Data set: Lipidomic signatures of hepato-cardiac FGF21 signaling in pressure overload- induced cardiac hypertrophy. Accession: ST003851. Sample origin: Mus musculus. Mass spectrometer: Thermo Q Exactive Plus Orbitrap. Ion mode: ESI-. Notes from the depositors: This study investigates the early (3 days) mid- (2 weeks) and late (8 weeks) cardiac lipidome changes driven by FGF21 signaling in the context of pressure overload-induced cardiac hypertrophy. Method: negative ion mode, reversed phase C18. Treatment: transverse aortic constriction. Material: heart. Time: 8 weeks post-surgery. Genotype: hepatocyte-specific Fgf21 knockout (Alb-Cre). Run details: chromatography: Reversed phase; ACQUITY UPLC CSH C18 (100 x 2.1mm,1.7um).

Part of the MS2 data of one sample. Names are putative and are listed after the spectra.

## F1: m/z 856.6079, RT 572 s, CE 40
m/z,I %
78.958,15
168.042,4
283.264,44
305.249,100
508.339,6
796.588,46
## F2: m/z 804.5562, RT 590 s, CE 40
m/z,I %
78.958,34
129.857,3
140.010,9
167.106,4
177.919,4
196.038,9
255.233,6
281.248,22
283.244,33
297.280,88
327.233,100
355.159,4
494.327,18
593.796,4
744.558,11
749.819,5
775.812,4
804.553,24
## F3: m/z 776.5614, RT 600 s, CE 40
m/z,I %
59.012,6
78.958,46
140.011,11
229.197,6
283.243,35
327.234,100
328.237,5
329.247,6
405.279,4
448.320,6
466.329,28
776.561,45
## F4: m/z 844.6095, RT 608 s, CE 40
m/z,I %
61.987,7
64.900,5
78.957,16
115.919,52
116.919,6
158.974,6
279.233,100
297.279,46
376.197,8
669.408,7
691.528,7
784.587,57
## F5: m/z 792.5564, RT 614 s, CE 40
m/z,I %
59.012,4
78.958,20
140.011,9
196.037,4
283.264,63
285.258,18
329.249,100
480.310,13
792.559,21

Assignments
F1 (856.6079): [M+HCOO]- of PC 18:0_20:3, C46H86NO8P (rule-based lipid annotation). Double-bond positions are not determined.
Fragment ions: 283.264 = C18H35O2- | 305.249 = C20H33O2-
F2 (804.5562): Level 3: PE 19:0_22:6 | C46H80NO8P | [M-H]-.
Fragment ions: 196.038 = C5H11NO5P- | 255.233 = C16H31O2- | 281.248 = C18H33O2- | 283.244 = C21H31- | 297.280 = C19H37O2- | 327.233 = C22H31O2- | 494.327 = C31H44NO4- | 804.553 = C46H79NO8P- precursor
F3 (776.5614): Ion C45H79NO7P-, likely [M-H]- of C45H80NO7P; structure open. Likely class: Glycerophospholipids.
Fragment ions: 140.011 = C6H4O4-• | 229.197 = C17H25- | 283.243 = C21H31- | 327.234 = C22H31O2- | 448.320 = C23H47NO5P- | 466.329 = C23H49NO6P- | 776.561 = C45H79NO7P- precursor
F4 (844.6095): Fragments are those of a phosphatidylcholine. Mass fits PC 18:2_19:0, C45H86NO8P, as [M+HCOO]-.
Fragment ions: 279.233 = C18H31O2- | 297.279 = C19H37O2- | 691.528 = C38H76O8P- | 784.587 = C44H83NO8P- (C2H4O2 lost)
F5 (792.5564): Head-group and chain ions give phosphatidylethanolamine: PE 18:0_22:5, C45H80NO8P, [M-H]-. Chain lengths come from the fragments; sn-positions and double-bond positions are open.
Fragment ions: 140.011 = C2H7NO4P- | 283.264 = C18H35O2- | 285.258 = C21H33- | 329.249 = C22H33O2- | 480.310 = C23H47NO7P- | 792.559 = C45H79NO8P- precursor
